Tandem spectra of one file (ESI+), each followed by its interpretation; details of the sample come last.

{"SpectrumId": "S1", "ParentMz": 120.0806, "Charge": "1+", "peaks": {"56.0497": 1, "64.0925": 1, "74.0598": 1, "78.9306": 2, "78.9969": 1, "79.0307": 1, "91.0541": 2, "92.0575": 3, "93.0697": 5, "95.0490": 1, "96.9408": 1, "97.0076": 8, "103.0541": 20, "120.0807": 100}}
Ion formula C8H10N+; adduct and structure open. May be an in-source fragment. Estimated probability 1.00. RT 8.2 min.
Peak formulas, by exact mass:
m/z 120.0807 precursor
m/z 103.0541 C8H7+
m/z 93.0697 C7H9+
m/z 91.0541 C7H7+
m/z 56.0497 C3H6N+

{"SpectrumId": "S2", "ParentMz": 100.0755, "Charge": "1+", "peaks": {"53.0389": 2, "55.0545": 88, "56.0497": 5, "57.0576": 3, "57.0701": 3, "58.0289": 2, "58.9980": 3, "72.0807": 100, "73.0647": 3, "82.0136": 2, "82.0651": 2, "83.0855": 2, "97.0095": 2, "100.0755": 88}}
Ion formula C5H10NO+; adduct and structure open. Estimated probability 1.00. RT 8.3 min.
Peak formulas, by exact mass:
m/z 100.0755 precursor
m/z 72.0807 C4H10N+
m/z 56.0497 C3H6N+
m/z 55.0545 C4H7+

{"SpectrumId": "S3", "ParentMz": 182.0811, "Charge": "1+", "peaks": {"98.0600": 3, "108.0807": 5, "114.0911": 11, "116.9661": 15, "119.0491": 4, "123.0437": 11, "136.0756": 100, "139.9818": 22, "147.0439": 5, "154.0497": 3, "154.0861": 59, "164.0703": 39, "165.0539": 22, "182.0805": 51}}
Ion formula C9H12NO3+; adduct and structure open. Likely class: Carboxylic acids and derivatives. Estimated probability 1.00. RT 8.3 min.
Peak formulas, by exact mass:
m/z 182.0805 precursor
m/z 165.0539 C9H9O3+
m/z 164.0703 C9H10NO2+
m/z 154.0861 C8H12NO2+
m/z 147.0439 C9H7O2+
m/z 136.0756 C8H10NO+
m/z 123.0437 C7H7O2+
m/z 108.0807 C7H10N+

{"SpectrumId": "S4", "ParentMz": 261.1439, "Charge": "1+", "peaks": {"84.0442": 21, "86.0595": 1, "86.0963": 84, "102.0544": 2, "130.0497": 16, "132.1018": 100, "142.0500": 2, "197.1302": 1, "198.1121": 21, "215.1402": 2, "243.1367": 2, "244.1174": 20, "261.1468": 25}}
Neutral formula C11H20N2O5 ([M+H]+); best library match gamma-Glutamylleucine, SMILES O=C(O)C(N)CCC(=O)NC(CC(C)C)C(=O)O. No standard was run, so an isomer is possible. Belongs to Carboxylic acids and derivatives. RT 8.4 min.
Peak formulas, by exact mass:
m/z 261.1468 precursor
m/z 244.1174 C11H18NO5+
m/z 198.1121 C10H16NO3+
m/z 142.0500 C6H8NO3+
m/z 132.1018 C6H14NO2+
m/z 130.0497 C5H8NO3+
m/z 102.0544 C4H8NO2+
m/z 86.0963 C5H12N+
m/z 86.0595 C4H8NO+
m/z 84.0442 C4H6NO+

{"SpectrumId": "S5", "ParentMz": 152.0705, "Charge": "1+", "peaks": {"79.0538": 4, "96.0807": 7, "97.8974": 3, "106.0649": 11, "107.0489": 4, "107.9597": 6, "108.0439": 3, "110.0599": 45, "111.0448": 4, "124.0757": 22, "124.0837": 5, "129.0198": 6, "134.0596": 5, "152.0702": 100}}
Ion formula C8H10NO2+; adduct and structure open. Estimated probability 1.00. RT 8.4 min.
Peak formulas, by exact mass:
m/z 152.0702 precursor
m/z 134.0596 C8H8NO+
m/z 124.0757 C7H10NO+
m/z 111.0448 C6H7O2+
m/z 110.0599 C6H8NO+
m/z 108.0439 C6H6NO+
m/z 107.0489 C7H7O+
m/z 106.0649 C7H8N+
m/z 96.0807 C6H10N+
m/z 79.0538 C6H7+

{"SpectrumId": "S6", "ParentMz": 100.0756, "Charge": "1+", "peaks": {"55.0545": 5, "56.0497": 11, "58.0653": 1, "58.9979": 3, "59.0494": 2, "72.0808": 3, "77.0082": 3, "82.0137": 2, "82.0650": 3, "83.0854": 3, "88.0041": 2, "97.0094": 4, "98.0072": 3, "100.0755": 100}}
Ion formula C5H10NO+; adduct and structure open. Estimated probability 1.00. RT 8.4 min.
Peak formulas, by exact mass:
m/z 100.0755 precursor
m/z 82.0650 C5H8N+
m/z 72.0808 C4H10N+
m/z 59.0494 C3H7O+
m/z 58.0653 C3H8N+
m/z 56.0497 C3H6N+
m/z 55.0545 C4H7+

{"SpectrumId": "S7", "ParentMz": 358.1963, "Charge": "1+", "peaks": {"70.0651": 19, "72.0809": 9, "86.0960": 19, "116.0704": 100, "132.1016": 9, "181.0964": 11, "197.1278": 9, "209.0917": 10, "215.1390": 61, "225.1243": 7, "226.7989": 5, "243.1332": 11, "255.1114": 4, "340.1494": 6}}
C16H28N3O6+; most likely C16H27N3O6 as [M+H]+. No structure assigned. Likely class: Carboxylic acids and derivatives. Estimated probability 0.98. RT 8.4 min.
Peak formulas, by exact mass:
m/z 243.1332 C11H19N2O4+
m/z 215.1390 C10H19N2O3+
m/z 209.0917 C10H13N2O3+
m/z 197.1278 C10H17N2O2+
m/z 181.0964 C9H13N2O2+
m/z 132.1016 C6H14NO2+
m/z 116.0704 C5H10NO2+
m/z 86.0960 C5H12N+
m/z 72.0809 C4H10N+
m/z 70.0651 C4H8N+

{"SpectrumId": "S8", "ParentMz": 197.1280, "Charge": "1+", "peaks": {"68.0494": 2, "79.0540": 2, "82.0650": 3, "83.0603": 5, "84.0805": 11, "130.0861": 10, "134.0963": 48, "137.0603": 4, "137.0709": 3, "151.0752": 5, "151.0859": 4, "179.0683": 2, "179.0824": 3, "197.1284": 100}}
Ion formula C10H17N2O2+; adduct and structure open. Likely class: Carboxylic acids and derivatives. Estimated probability 0.97. RT 8.4 min.
Peak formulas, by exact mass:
m/z 197.1284 precursor
m/z 151.0859 C8H11N2O+
m/z 151.0752 C9H11O2+
m/z 137.0709 C7H9N2O+
m/z 137.0603 C8H9O2+
m/z 134.0963 C9H12N+
m/z 130.0861 C6H12NO2+
m/z 84.0805 C5H10N+
m/z 83.0603 C4H7N2+
m/z 82.0650 C5H8N+
m/z 68.0494 C4H6N+

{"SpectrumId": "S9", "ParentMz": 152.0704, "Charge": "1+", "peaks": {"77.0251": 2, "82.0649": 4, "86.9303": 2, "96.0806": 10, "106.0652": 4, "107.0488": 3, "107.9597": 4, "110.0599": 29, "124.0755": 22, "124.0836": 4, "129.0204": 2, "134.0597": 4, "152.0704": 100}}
Ion formula C8H10NO2+; adduct and structure open. Estimated probability 1.00. RT 8.5 min.
Peak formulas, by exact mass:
m/z 152.0704 precursor
m/z 134.0597 C8H8NO+
m/z 124.0755 C7H10NO+
m/z 110.0599 C6H8NO+
m/z 107.0488 C7H7O+
m/z 106.0652 C7H8N+
m/z 96.0806 C6H10N+
m/z 82.0649 C5H8N+

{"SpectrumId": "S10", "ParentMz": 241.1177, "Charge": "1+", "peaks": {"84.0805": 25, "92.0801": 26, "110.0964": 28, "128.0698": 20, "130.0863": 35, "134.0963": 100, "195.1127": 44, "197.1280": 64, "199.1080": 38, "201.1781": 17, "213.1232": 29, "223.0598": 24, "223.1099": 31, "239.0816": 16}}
Ion formula C11H17N2O4+; adduct and structure open. Estimated probability 0.96. RT 8.6 min.
Peak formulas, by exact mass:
m/z 213.1232 C10H17N2O3+
m/z 199.1080 C9H15N2O3+
m/z 197.1280 C10H17N2O2+
m/z 195.1127 C10H15N2O2+
m/z 134.0963 C9H12N+
m/z 130.0863 C6H12NO2+
m/z 128.0698 C6H10NO2+
m/z 110.0964 C7H12N+
m/z 84.0805 C5H10N+

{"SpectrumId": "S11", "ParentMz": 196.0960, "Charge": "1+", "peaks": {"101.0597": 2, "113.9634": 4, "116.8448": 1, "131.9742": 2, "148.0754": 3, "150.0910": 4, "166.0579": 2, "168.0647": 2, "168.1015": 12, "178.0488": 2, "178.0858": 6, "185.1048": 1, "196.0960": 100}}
Ion formula C10H14NO3+; adduct and structure open. Estimated probability 0.97. RT 8.6 min.
Peak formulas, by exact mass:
m/z 196.0960 precursor
m/z 178.0858 C10H12NO2+
m/z 168.1015 C9H14NO2+
m/z 168.0647 C8H10NO3+
m/z 150.0910 C9H12NO+
m/z 148.0754 C9H10NO+
m/z 101.0597 C5H9O2+

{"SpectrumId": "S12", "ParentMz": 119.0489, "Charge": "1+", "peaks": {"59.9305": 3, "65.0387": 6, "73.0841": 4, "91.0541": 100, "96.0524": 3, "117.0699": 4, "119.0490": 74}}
Ion formula C8H7O+; adduct and structure open. Estimated probability 0.99. RT 8.6 min.
Peak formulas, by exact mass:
m/z 119.0490 precursor
m/z 91.0541 C7H7+
m/z 65.0387 C5H5+
Chance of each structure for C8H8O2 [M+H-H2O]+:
Phenylacetic acid, O=C(O)Cc1ccccc1, p=30%
other, p=70%

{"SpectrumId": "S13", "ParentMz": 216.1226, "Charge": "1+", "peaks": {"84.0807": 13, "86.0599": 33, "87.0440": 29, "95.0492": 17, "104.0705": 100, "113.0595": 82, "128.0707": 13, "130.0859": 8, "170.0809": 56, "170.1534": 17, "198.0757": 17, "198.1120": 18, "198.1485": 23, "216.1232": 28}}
Ion formula C10H18NO4+; adduct and structure open. Estimated probability 1.00. RT 8.6 min.
Peak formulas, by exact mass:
m/z 216.1232 precursor
m/z 198.1120 C10H16NO3+
m/z 170.0809 C8H12NO3+
m/z 130.0859 C6H12NO2+
m/z 128.0707 C6H10NO2+
m/z 113.0595 C6H9O2+
m/z 104.0705 C4H10NO2+
m/z 95.0492 C6H7O+
m/z 87.0440 C4H7O2+
m/z 86.0599 C4H8NO+
m/z 84.0807 C5H10N+
Chance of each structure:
Fuscoatramide, CC(=CC(=O)NCCCC(=O)O)CCO as [M+H]+, p=8%
Hopantenic acid, CC(C)(CO)C(O)C(=O)NCCCC(=O)O as [M+H-H2O]+, p=6%
other, p=86%

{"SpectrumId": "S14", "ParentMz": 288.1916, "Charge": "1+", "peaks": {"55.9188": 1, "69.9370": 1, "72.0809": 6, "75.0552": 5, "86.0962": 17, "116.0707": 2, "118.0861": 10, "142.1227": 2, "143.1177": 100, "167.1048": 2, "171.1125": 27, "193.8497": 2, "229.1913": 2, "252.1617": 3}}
C13H26N3O4+; most likely C13H25N3O4 as [M+H]+. No structure assigned. Estimated probability 0.97. RT 8.7 min.
Peak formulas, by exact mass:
m/z 171.1125 C8H15N2O2+
m/z 143.1177 C7H15N2O+
m/z 118.0861 C5H12NO2+
m/z 86.0962 C5H12N+
m/z 75.0552 C2H7N2O+
m/z 72.0809 C4H10N+
Chance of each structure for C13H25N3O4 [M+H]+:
Gly-Ile-Val, CCC(C)C(NC(=O)CN)C(=O)NC(C(=O)O)C(C)C, p=23%
Gly-Leu-Val, CC(C)CC(NC(=O)CN)C(=O)NC(C(=O)O)C(C)C, p=7%
other, p=70%

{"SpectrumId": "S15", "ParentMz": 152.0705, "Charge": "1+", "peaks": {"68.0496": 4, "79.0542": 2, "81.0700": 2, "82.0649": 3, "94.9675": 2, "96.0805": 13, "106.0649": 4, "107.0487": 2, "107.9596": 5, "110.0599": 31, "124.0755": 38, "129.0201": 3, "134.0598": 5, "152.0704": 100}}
Ion formula C8H10NO2+; adduct and structure open. May be an in-source fragment. Estimated probability 1.00. RT 8.7 min.
Peak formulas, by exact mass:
m/z 152.0704 precursor
m/z 134.0598 C8H8NO+
m/z 124.0755 C7H10NO+
m/z 110.0599 C6H8NO+
m/z 107.0487 C7H7O+
m/z 106.0649 C7H8N+
m/z 96.0805 C6H10N+
m/z 82.0649 C5H8N+
m/z 81.0700 C6H9+
m/z 79.0542 C6H7+
m/z 68.0496 C4H6N+

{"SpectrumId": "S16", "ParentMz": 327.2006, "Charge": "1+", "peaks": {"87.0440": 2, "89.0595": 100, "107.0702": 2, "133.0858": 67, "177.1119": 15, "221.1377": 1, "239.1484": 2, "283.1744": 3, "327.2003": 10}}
Ion formula C14H31O8+; adduct and structure open. Likely class: Organooxygen compounds. Estimated probability 1.00. RT 8.7 min.
Peak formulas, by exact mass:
m/z 327.2003 precursor
m/z 177.1119 C8H17O4+
m/z 133.0858 C6H13O3+
m/z 89.0595 C4H9O2+

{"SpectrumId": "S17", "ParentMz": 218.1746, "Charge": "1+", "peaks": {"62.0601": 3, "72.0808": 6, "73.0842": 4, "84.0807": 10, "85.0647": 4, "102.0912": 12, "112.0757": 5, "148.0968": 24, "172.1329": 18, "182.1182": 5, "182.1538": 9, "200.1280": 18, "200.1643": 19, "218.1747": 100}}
C11H24NO3+; most likely C11H23NO3 as [M+H]+. No structure assigned. Estimated probability 0.94. RT 8.7 min.
Peak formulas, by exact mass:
m/z 218.1747 precursor
m/z 200.1643 C11H22NO2+
m/z 182.1538 C11H20NO+
m/z 172.1329 C9H18NO2+
m/z 148.0968 C6H14NO3+
m/z 112.0757 C6H10NO+
m/z 102.0912 C5H12NO+
m/z 85.0647 C5H9O+
m/z 84.0807 C5H10N+
m/z 72.0808 C4H10N+
m/z 62.0601 C2H8NO+
Chance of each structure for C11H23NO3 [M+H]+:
5-(6-hydroxyhexylamino)pentanoic acid, O=C(O)CCCCNCCCCCCO, p=25%
8-(2-hydroxyethylamino)nonanoic acid, CC(CCCCCCC(=O)O)NCCO, p=6%
6-(5-hydroxypentylamino)hexanoic acid, O=C(O)CCCCCNCCCCCO, p=4%
8-(3-hydroxypropylamino)octanoic acid, O=C(O)CCCCCCCNCCCO, p=3%
other, p=62%

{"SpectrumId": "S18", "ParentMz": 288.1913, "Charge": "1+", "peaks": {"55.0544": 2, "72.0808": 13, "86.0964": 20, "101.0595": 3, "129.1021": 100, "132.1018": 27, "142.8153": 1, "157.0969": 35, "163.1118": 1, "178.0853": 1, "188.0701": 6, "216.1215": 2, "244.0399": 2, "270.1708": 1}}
C13H26N3O4+; most likely C13H25N3O4 as [M+H]+. No structure assigned. Likely class: Carboxylic acids and derivatives. Estimated probability 0.98. RT 8.8 min.
Peak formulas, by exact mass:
m/z 157.0969 C7H13N2O2+
m/z 132.1018 C6H14NO2+
m/z 129.1021 C6H13N2O+
m/z 86.0964 C5H12N+
m/z 72.0808 C4H10N+
Chance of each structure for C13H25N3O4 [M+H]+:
Gly-Val-Leu, CC(C)CC(NC(=O)C(NC(=O)CN)C(C)C)C(=O)O, p=32%
Gly-Val-Ile, CCC(C)C(NC(=O)C(NC(=O)CN)C(C)C)C(=O)O, p=7%
other, p=61%

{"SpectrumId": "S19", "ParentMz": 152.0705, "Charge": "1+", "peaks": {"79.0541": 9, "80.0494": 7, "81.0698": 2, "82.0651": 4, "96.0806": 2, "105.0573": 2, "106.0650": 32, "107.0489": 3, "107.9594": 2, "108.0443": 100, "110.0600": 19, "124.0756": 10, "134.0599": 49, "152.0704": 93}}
Ion formula C8H10NO2+; adduct and structure open. Estimated probability 1.00. RT 8.8 min.
Peak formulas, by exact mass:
m/z 152.0704 precursor
m/z 134.0599 C8H8NO+
m/z 124.0756 C7H10NO+
m/z 110.0600 C6H8NO+
m/z 108.0443 C6H6NO+
m/z 106.0650 C7H8N+
m/z 80.0494 C5H6N+
m/z 79.0541 C6H7+

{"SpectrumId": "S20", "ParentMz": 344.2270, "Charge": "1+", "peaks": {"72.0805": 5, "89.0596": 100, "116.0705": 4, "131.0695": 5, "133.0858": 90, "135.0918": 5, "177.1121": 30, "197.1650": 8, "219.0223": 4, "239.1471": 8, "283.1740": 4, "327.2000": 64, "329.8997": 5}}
heptaethylene glycol, OCCOCCOCCOCCOCCOCCOCCO; C14H30O8, [M+NH4]+. No standard was run. Likely class: Organooxygen compounds. Estimated probability 0.94. RT 8.8 min.
Peak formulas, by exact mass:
m/z 327.2000 C14H31O8+
m/z 177.1121 C8H17O4+ (*CCOCCOCCOCCO)
m/z 133.0858 C6H13O3+ (*CCOCCOCCO)
m/z 131.0695 C6H11O3+
m/z 89.0596 C4H9O2+ (*CCOCCO)
Chance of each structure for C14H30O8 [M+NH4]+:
heptaethylene glycol, OCCOCCOCCOCCOCCOCCOCCO, p=94%
other, p=6%

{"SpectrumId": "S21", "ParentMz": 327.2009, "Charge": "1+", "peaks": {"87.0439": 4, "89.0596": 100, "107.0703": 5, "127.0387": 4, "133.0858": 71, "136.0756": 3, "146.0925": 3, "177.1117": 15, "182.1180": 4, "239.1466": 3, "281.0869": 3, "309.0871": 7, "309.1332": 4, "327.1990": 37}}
heptaethylene glycol, OCCOCCOCCOCCOCCOCCOCCO; C14H30O8, [M+H]+. No standard was run. Likely class: Organooxygen compounds. Estimated probability 0.95. RT 8.9 min.
Peak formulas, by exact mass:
m/z 327.1990 precursor
m/z 177.1117 C8H17O4+ (*CCOCCOCCOCCO)
m/z 133.0858 C6H13O3+ (*CCOCCOCCO)
m/z 127.0387 C6H7O3+
m/z 107.0703 C4H11O3+ (*OCCOCCO)
m/z 89.0596 C4H9O2+ (*CCOCCO)
Chance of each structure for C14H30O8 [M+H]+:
heptaethylene glycol, OCCOCCOCCOCCOCCOCCOCCO, p=95%
other, p=5%

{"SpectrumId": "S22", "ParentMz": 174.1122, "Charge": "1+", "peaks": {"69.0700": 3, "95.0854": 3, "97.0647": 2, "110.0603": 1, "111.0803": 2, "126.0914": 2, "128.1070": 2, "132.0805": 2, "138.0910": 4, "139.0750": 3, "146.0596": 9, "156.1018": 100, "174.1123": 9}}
C8H16NO3+; most likely C8H15NO3 as [M+H]+. No structure assigned. Estimated probability 0.85. RT 8.9 min.
Peak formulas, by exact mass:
m/z 174.1123 precursor
m/z 156.1018 C8H14NO2+

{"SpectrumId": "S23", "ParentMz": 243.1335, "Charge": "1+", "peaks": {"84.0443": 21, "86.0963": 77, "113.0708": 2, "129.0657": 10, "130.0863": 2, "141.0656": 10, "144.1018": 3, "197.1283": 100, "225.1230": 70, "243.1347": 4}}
C11H19N2O4+; most likely C11H18N2O4 as [M+H]+. No structure assigned. Likely class: Carboxylic acids and derivatives. Estimated probability 0.84. RT 9.0 min.
Peak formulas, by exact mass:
m/z 243.1347 precursor
m/z 225.1230 C11H17N2O3+
m/z 197.1283 C10H17N2O2+
m/z 141.0656 C6H9N2O2+
m/z 129.0657 C5H9N2O2+
m/z 86.0963 C5H12N+
m/z 84.0443 C4H6NO+
Chance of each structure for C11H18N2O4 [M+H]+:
3-(5-butan-2-yl-3,6-dioxopiperazin-2-yl)propanoic acid, CCC(C)C1NC(=O)C(CCC(=O)O)NC1=O, p=6%
PyroglutamylIsoleucine, CCC(C)C(NC(=O)C1CCC(=O)N1)C(=O)O, p=6%
Pyroglutamylleucine, CC(C)CC(NC(=O)C1CCC(=O)N1)C(=O)O, p=5%
other, p=83%

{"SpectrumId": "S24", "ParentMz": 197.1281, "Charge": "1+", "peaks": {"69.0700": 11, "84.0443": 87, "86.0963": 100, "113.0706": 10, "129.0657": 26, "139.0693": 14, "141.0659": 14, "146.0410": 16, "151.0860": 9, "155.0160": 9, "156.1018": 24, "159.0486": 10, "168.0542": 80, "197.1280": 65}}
Ion formula C10H17N2O2+; adduct and structure open. May be an in-source fragment. Estimated probability 0.93. RT 9.0 min.
Peak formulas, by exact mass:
m/z 197.1280 precursor
m/z 156.1018 C8H14NO2+
m/z 151.0860 C8H11N2O+
m/z 141.0659 C6H9N2O2+
m/z 129.0657 C5H9N2O2+
m/z 113.0706 C5H9N2O+
m/z 86.0963 C5H12N+
m/z 84.0443 C4H6NO+
m/z 69.0700 C5H9+

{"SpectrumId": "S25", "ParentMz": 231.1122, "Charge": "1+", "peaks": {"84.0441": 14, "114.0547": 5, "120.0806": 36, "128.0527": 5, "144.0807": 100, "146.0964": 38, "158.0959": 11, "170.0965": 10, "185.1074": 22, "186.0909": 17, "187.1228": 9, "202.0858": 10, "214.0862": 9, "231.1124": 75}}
Ion formula C13H15N2O2+; adduct and structure open. Estimated probability 1.00. RT 9.0 min.
Peak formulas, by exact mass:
m/z 231.1124 precursor
m/z 214.0862 C13H12NO2+
m/z 202.0858 C12H12NO2+
m/z 187.1228 C12H15N2+
m/z 186.0909 C12H12NO+
m/z 185.1074 C12H13N2+
m/z 170.0965 C12H12N+
m/z 158.0959 C11H12N+
m/z 146.0964 C10H12N+
m/z 144.0807 C10H10N+
m/z 120.0806 C8H10N+
m/z 114.0547 C5H8NO2+
m/z 84.0441 C4H6NO+

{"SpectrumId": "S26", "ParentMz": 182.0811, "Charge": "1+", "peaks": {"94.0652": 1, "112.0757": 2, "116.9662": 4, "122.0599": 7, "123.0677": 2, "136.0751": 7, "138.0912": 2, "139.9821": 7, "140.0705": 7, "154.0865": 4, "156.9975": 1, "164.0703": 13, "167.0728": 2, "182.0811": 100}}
Ion formula C9H12NO3+; adduct and structure open. Estimated probability 1.00. RT 9.0 min.
Peak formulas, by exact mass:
m/z 182.0811 precursor
m/z 164.0703 C9H10NO2+
m/z 154.0865 C8H12NO2+
m/z 140.0705 C7H10NO2+
m/z 138.0912 C8H12NO+
m/z 136.0751 C8H10NO+
m/z 123.0677 C7H9NO+•
m/z 122.0599 C7H8NO+
m/z 112.0757 C6H10NO+
m/z 94.0652 C6H8N+

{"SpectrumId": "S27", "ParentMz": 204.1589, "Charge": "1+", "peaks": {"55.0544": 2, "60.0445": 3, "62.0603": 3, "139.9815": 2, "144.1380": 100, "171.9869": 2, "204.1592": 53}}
Ion formula C10H22NO3+; adduct and structure open. Estimated probability 0.99. RT 9.0 min.
Peak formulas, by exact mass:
m/z 204.1592 precursor
m/z 144.1380 C8H18NO+

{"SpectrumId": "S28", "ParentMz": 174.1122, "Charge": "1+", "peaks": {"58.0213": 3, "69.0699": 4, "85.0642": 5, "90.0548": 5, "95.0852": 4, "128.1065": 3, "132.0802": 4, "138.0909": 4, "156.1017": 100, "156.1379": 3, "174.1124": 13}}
C8H16NO3+; most likely C8H15NO3 as [M+H]+. No structure assigned. Estimated probability 1.00. RT 9.1 min.
Peak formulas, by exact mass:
m/z 174.1124 precursor
m/z 156.1017 C8H14NO2+
m/z 138.0909 C8H12NO+
m/z 90.0548 C3H8NO2+
m/z 85.0642 C5H9O+

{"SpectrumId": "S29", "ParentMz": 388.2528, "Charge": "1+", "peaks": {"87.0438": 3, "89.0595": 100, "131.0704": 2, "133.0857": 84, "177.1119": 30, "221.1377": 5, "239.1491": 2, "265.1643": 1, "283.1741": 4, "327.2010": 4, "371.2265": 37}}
Octaethylene glycol, OCCOCCOCCOCCOCCOCCOCCOCCO; C16H34O9, [M+NH4]+. No standard was run. Likely class: Organooxygen compounds. Estimated probability 0.92. RT 9.1 min.
Peak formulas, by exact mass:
m/z 371.2265 C16H35O9+
m/z 177.1119 C8H17O4+ (*CCOCCOCCOCCO)
m/z 133.0857 C6H13O3+ (*CCOCCOCCO)
m/z 89.0595 C4H9O2+ (*CCOCCO)
Chance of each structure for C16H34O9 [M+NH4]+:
Octaethylene glycol, OCCOCCOCCOCCOCCOCCOCCOCCO, p=92%
other, p=8%

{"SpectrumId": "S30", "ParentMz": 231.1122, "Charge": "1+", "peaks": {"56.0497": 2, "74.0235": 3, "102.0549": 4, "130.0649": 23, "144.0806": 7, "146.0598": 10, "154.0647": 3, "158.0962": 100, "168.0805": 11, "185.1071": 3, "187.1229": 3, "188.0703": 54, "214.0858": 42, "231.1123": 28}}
C13H14N2O2, seen as [M+H]+. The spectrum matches Tetrahydroharman-3-carboxylic acid, CC1NC(C(=O)O)Cc2c1[nH]c1ccccc21 (MSI level 2). RT 9.1 min.
Peak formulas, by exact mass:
m/z 231.1123 precursor
m/z 214.0858 C13H12NO2+
m/z 188.0703 C11H10NO2+
m/z 187.1229 C12H15N2+
m/z 185.1071 C12H13N2+
m/z 168.0805 C12H10N+
m/z 158.0962 C11H12N+
m/z 154.0647 C11H8N+
m/z 146.0598 C9H8NO+
m/z 144.0806 C10H10N+
m/z 130.0649 C9H8N+ indolylmethyl (quinolinium)
m/z 102.0549 C4H8NO2+
m/z 74.0235 C2H4NO2+
m/z 56.0497 C3H6N+

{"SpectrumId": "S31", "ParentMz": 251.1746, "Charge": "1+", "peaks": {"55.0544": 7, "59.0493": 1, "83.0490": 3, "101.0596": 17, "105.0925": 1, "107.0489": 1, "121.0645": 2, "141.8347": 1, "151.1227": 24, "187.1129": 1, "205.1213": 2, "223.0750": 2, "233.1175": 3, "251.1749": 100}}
Ion formula C14H23N2O2+; adduct and structure open. Estimated probability 0.99. RT 9.2 min.
Peak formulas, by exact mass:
m/z 251.1749 precursor
m/z 205.1213 C13H17O2+
m/z 151.1227 C9H15N2+
m/z 121.0645 C8H9O+
m/z 107.0489 C7H7O+
m/z 101.0596 C5H9O2+
m/z 83.0490 C5H7O+
m/z 55.0544 C4H7+

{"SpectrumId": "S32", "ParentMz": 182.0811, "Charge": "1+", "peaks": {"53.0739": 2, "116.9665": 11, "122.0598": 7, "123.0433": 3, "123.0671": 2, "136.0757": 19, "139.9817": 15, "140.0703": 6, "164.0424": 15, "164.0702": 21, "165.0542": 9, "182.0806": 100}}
Ion formula C9H12NO3+; adduct and structure open. Estimated probability 1.00. RT 9.2 min.
Peak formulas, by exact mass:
m/z 182.0806 precursor
m/z 165.0542 C9H9O3+
m/z 164.0702 C9H10NO2+
m/z 140.0703 C7H10NO2+
m/z 136.0757 C8H10NO+
m/z 123.0671 C7H9NO+•
m/z 123.0433 C7H7O2+
m/z 122.0598 C7H8NO+

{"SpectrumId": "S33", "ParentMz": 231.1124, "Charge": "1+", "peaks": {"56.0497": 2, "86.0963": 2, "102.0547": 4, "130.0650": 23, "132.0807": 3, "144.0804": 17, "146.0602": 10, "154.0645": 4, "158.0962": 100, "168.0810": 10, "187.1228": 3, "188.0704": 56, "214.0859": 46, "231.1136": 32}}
Tetrahydroharman-3-carboxylic acid, C13H14N2O2, [M+H]+, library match (level 2). SMILES [nH]1c2c(c3ccccc13)CC(C(=O)O)NC2C. Class: Harmala alkaloids. RT 9.2 min.
Peak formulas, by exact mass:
m/z 231.1136 precursor
m/z 214.0859 C13H12NO2+
m/z 188.0704 C11H10NO2+
m/z 187.1228 C12H15N2+
m/z 168.0810 C12H10N+
m/z 158.0962 C11H12N+
m/z 154.0645 C11H8N+
m/z 146.0602 C9H8NO+
m/z 144.0804 C10H10N+
m/z 132.0807 C9H10N+
m/z 130.0650 C9H8N+ indolylmethyl (quinolinium)
m/z 102.0547 C4H8NO2+
m/z 56.0497 C3H6N+

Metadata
Organism or sample type: Homo sapiens
Preparation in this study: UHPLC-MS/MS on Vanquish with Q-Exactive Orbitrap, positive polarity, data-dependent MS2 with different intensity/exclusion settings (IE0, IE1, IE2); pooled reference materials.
Material: stool
Treatment: vegan diet
Method: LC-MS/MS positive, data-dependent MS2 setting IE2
Extract: lyophilized
Study: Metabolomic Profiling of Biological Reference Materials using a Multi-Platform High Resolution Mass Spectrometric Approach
